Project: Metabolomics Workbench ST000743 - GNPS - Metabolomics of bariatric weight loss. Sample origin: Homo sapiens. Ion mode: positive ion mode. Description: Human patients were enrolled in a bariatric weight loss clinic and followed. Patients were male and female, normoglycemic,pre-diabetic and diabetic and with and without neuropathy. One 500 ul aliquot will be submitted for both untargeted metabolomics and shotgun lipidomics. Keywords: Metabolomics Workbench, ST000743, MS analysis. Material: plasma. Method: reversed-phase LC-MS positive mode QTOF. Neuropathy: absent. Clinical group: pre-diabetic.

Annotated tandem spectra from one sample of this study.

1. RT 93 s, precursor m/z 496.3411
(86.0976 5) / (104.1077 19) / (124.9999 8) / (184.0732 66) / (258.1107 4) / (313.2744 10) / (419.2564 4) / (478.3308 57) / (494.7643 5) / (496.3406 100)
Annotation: Level 3: LPC 16:0 | C24H50NO7P | [M+H]+. Branching and the place of the chain on the backbone are not determined.
Annotated peaks: 104.1077: C5H14NO+ | 124.9999: C2H6O4P+ | 184.0732: C5H15NO4P+ | 258.1107: C8H21NO6P+ | 313.2744: C19H37O3+ | 419.2564: C21H40O6P+ | 478.3308: C24H49NO6P+ | 496.3406: C24H51NO7P+ precursor

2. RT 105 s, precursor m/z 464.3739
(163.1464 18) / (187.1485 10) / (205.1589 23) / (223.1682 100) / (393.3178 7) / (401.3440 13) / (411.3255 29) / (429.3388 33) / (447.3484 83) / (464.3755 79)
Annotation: Ion formula probably C28H50NO4+.
Annotated peaks: 187.1485: C14H19+ | 205.1589: C14H21O+ | 223.1682: C14H23O2+ | 393.3178: C28H41O+ | 401.3440: C27H45O2+ | 411.3255: C28H43O2+ | 429.3388: C28H45O3+ | 447.3484: C28H47O4+ | 464.3755: C28H50NO4+ precursor

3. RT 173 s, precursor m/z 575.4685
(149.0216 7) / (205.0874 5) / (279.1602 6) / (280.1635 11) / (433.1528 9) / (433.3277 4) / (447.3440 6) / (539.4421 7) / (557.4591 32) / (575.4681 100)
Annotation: The ion is C36H63O5+. This ion alone may not settle the call.
Annotated peaks: 205.0874: C12H13O3+ | 279.1602: C16H23O4+ | 557.4591: C36H61O4+ | 575.4681: C36H63O5+ precursor

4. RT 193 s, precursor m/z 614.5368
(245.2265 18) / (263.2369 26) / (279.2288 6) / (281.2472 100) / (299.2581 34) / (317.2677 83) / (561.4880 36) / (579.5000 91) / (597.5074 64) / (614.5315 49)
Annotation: Ion C36H72NO6+, likely [M+NH4]+ of C36H68O6; structure open.
Annotated peaks: 245.2265: C18H29+ | 263.2369: C18H31O+ | 281.2472: C18H33O2+ | 299.2581: C18H35O3+ | 317.2677: C18H37O4+ | 561.4880: C36H65O4+ | 579.5000: C36H67O5+ | 597.5074: C36H69O6+ | 614.5315: C36H72NO6+ precursor

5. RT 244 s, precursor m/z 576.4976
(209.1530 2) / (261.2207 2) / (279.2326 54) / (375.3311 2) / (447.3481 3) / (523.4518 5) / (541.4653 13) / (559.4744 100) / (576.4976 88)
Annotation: Ion C36H66NO4+, likely [M+NH4]+ of C36H62O4; structure open. Class: Fatty Acyls.
Annotated peaks: 279.2326: C18H31O2+ | 523.4518: C36H59O2+ | 541.4653: C36H61O3+ | 559.4744: C36H63O4+ | 576.4976: C36H66NO4+ precursor
